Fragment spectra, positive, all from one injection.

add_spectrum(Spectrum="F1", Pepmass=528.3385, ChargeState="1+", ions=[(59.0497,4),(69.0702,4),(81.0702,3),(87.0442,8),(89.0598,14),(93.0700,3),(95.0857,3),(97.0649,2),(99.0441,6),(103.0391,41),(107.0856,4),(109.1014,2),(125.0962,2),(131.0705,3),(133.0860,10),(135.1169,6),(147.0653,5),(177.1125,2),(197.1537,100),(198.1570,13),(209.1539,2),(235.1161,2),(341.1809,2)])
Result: Ion C24H50NO11+, likely [M+NH4]+ of C24H46O11; structure open. RT 194 s.

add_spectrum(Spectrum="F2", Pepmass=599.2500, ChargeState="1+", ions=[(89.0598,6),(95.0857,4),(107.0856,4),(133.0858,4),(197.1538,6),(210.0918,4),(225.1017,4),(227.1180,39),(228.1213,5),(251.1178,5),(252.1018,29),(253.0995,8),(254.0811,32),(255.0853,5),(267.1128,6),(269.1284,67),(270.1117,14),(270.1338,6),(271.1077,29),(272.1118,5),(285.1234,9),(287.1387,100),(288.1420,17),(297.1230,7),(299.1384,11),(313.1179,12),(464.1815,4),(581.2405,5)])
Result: Ion C33H35N4O7+, likely [M+H]+ of C33H34N4O7; structure open. RT 194 s.
Possible structures for C33H34N4O7 [M+H]+ (probability): C=CC1=C(C)C(=Cc2[nH]c(C(=O)c3[nH]c(C=C4NC(=O)C(C)=C4C=C)c(C)c3CCC(=O)O)c(CCC(=O)O)c2C)NC1=O, p=0.45; something else, p=0.55

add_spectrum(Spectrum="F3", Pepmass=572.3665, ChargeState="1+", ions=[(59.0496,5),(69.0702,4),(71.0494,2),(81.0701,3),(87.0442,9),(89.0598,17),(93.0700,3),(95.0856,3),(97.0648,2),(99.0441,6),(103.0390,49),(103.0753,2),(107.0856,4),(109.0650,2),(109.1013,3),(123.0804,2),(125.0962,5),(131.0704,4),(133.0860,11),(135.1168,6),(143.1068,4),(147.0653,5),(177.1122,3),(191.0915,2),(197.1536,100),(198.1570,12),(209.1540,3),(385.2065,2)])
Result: Ion C26H54NO12+, likely [M+NH4]+ of C26H50O12; structure open. RT 195 s.

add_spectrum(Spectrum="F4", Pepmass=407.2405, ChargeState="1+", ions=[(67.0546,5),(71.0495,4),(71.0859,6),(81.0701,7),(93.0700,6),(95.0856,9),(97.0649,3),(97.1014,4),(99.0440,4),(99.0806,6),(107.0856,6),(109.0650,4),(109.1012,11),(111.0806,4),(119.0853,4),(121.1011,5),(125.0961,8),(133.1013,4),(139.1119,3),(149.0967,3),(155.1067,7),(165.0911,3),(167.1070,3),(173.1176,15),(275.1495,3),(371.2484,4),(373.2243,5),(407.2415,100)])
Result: Ion C21H36NaO6+; neutral C21H36O6, RDBE 4; structure open. RT 196 s.

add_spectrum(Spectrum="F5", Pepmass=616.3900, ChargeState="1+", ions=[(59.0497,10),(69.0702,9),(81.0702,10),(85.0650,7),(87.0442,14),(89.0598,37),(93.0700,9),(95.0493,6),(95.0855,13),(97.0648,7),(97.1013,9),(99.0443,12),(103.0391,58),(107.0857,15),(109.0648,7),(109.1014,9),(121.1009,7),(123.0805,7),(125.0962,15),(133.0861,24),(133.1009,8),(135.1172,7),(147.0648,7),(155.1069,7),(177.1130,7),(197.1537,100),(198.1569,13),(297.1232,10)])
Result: Fragment formulas: 197.1537 C12H21O2+, 133.0861 C6H13O3+, 103.0391 C4H7O3+, 89.0598 C4H9O2+. Ion C28H58NO13+, likely [M+NH4]+ of C28H54O13; structure open. RT 197 s.

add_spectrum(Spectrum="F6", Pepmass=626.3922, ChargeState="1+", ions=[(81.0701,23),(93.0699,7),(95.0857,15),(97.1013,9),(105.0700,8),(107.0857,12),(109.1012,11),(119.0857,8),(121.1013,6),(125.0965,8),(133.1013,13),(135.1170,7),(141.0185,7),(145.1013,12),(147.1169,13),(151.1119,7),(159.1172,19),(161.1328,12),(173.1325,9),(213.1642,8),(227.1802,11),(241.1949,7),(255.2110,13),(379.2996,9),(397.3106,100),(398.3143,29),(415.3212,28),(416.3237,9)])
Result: Fragments: 415.3212 C27H43O3+, 397.3106 C27H41O2+, 81.0701 C6H9+. Ion C33H56NO10+, likely [M+NH4]+ of C33H52O10; structure open. RT 204 s.

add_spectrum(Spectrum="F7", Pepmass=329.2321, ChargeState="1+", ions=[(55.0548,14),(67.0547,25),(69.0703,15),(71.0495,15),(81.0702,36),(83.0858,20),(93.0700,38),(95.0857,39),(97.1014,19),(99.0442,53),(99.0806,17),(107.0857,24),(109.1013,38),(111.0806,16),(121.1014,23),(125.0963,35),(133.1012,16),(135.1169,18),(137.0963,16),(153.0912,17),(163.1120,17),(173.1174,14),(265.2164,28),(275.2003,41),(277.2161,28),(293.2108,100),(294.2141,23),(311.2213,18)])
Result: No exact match. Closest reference: 8-hydroxy-8-(3-octyloxiran-2-yl)octanoic acid, CCCCCCCCC1OC1C(O)CCCCCCC(=O)O ([M+H-H2O]+ 297.2424), shifted by +31.9898 (+O2). Ion formula C18H33O5+. The scaffold is a hypothesis. RT 208 s.

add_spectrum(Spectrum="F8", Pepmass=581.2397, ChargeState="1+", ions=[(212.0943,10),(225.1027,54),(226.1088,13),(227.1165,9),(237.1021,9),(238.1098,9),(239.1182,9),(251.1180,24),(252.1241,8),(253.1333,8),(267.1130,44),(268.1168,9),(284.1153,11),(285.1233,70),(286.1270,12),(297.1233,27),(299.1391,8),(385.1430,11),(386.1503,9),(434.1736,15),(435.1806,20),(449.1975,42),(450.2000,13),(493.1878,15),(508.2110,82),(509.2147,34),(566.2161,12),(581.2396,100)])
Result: The ion is C33H33N4O6+. RT 219 s.

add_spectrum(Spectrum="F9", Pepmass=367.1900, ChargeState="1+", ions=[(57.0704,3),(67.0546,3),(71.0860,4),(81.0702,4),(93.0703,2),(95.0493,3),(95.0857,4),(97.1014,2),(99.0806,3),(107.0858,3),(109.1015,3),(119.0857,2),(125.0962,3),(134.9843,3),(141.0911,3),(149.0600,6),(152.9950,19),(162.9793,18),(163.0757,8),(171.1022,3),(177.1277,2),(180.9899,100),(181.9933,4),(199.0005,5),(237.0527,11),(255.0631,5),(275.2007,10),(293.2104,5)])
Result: Ion C16H32O7P+, likely [M+H]+ of C16H31O7P; structure open. RT 221 s.

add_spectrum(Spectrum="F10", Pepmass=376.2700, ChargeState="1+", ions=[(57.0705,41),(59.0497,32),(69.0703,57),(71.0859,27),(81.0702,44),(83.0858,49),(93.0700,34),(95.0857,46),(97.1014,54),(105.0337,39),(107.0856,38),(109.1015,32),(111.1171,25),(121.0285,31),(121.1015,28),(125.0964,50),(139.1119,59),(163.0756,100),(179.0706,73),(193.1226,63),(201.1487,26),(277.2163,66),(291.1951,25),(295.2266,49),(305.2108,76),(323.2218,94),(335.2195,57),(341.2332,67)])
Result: Ion C19H38NO6+, likely [M+NH4]+ of C19H34O6; structure open. RT 221 s.

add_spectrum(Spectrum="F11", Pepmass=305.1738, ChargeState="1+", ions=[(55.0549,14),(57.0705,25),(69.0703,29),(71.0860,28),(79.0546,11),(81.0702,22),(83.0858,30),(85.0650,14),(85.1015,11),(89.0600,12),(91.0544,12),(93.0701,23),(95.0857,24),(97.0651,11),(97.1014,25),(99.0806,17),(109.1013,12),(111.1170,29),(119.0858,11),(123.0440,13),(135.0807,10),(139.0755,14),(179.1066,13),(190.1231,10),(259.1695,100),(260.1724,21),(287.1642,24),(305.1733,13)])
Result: Main product ions: 259.1695 C17H23O2+, 83.0858 C6H11+, 69.0703 C5H9+. Tentative composition C18H25O4+. RT 225 s.

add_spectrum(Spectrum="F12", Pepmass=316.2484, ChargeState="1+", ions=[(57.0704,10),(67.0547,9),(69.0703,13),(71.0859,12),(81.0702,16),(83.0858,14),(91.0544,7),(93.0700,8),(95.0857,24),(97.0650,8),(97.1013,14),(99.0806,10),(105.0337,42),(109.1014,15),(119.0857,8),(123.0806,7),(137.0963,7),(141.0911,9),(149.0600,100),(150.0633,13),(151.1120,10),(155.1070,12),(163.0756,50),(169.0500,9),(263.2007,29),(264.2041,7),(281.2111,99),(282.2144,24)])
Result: Fragment formulas: 281.2111 C17H29O3+, 163.0756 C10H11O2+, 149.0600 C9H9O2+, 105.0337 C7H5O+. Ion C17H34NO4+, likely [M+NH4]+ of C17H30O4; structure open. RT 226 s.

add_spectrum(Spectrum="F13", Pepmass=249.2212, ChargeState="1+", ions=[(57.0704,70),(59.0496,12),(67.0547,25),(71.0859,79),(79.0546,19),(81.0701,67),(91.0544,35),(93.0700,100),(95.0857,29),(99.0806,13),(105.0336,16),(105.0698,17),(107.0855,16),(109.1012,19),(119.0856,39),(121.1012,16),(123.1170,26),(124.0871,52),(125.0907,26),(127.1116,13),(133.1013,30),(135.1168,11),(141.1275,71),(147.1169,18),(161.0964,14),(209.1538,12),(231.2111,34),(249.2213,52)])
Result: The ion is C17H29O+. RT 229 s.

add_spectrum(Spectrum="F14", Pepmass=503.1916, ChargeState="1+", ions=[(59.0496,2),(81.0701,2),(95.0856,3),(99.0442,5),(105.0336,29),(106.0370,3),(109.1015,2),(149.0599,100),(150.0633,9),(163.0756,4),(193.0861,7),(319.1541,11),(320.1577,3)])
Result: Ion C26H31O10+, likely [M+H]+ of C26H30O10; structure open. RT 237 s.
Possible structures for C26H30O10 [M+H]+ (probability): O=C(CCC(=O)OCCOCCOC(=O)c1ccccc1)OCCOCCOC(=O)c1ccccc1 (in silico), p=0.22; something else, p=0.78

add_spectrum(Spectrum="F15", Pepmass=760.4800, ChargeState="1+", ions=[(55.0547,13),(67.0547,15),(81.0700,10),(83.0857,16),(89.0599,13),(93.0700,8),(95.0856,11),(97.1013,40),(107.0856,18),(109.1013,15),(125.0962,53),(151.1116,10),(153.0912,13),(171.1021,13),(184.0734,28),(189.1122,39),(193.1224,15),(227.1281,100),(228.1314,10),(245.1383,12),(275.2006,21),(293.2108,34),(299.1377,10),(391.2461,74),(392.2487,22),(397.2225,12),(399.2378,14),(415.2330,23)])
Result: Ion C39H70NO13+, likely [M+NH4]+ of C39H66O13; structure open. RT 242 s.

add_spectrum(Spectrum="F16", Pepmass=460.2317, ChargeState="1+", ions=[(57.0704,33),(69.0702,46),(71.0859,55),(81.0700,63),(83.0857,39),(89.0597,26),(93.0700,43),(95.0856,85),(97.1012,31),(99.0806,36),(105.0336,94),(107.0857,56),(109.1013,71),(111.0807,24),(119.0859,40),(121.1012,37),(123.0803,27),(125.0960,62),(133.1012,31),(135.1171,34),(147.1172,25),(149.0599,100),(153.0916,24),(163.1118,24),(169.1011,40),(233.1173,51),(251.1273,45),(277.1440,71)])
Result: Ion C25H34NO7+, likely [M+NH4]+ of C25H30O7; structure open. Likely class: Benzene and substituted derivatives. RT 243 s.

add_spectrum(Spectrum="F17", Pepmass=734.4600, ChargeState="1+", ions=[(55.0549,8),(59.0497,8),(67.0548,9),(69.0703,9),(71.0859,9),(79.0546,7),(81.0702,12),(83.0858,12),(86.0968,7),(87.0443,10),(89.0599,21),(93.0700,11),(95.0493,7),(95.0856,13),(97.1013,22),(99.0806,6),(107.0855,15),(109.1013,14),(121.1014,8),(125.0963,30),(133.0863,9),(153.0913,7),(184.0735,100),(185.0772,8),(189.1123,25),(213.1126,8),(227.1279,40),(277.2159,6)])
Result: C37H69NO11P+ fits the precursor and fragments; [M+H]+ of C37H68NO11P. Structure not assigned. RT 249 s.

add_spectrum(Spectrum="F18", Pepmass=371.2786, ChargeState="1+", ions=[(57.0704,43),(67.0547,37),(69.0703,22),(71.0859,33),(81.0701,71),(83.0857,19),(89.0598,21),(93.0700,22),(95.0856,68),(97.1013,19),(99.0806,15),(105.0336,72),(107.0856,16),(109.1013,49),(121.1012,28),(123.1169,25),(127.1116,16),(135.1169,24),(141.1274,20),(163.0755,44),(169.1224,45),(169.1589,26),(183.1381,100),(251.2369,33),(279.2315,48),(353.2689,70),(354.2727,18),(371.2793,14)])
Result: Ion C21H39O5+, likely [M+H]+ of C21H38O5; structure open. RT 252 s.

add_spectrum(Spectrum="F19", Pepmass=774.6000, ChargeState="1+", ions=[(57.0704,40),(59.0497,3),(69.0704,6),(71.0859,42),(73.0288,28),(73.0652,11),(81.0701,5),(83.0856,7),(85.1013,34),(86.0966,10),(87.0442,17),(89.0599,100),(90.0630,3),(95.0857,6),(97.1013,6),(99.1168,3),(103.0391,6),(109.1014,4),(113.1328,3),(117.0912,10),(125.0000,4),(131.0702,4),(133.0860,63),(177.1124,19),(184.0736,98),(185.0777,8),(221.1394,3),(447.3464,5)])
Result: Fragments: 184.0736 C5H15NO4P+, 71.0859 C5H11+, 57.0704 C4H9+. [M+H]+ of PC 35:1, C43H84NO8P (rule-based lipid annotation). RT 294 s.

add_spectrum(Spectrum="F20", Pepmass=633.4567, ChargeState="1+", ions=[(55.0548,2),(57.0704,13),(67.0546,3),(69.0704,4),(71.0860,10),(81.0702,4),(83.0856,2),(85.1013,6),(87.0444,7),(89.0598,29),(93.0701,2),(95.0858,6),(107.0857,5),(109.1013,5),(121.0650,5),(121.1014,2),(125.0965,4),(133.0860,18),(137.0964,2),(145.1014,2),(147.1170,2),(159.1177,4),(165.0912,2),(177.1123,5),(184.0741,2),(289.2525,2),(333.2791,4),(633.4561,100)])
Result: Ion C32H66NaO10+, likely [M+Na]+ of C32H66O10; structure open. Another ion of the same compound would help confirm this. RT 295 s.

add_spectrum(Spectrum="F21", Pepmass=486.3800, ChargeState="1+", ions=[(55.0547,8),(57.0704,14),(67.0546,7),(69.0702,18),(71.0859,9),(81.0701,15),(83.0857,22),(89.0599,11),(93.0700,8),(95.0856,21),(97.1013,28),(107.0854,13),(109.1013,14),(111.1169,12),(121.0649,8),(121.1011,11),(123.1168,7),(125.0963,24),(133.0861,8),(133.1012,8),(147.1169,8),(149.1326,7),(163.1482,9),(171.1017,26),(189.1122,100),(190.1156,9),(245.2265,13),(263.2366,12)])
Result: Peaks explained: 189.1122 C9H17O4+, 171.1017 C9H15O3+, 125.0963 C8H13O+, 97.1013 C7H13+, 95.0856 C7H11+, 83.0857 C6H11+. Ion C27H52NO6+, likely [M+NH4]+ of C27H48O6; structure open. RT 298 s.

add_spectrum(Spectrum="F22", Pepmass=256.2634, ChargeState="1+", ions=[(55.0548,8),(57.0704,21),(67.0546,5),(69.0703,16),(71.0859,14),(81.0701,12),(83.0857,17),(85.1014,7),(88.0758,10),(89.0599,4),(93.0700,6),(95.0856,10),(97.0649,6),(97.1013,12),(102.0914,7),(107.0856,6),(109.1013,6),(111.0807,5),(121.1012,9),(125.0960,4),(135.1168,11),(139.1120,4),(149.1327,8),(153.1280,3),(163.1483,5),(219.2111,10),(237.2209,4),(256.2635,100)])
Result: Ion C16H34NO+, likely [M+H]+ of C16H33NO; structure open. RT 299 s.
Possible structures for C16H33NO [M+H]+ (probability): Palmitamide, CCCCCCCCCCCCCCCC(N)=O, p=0.23; something else, p=0.77

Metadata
Organism or sample type: Homo sapiens
MS platform: Q Exactive
Run details: extract: ethanol-water (9:1); material: feces; method: C18 reverse phase, positive ESI, Q Exactive
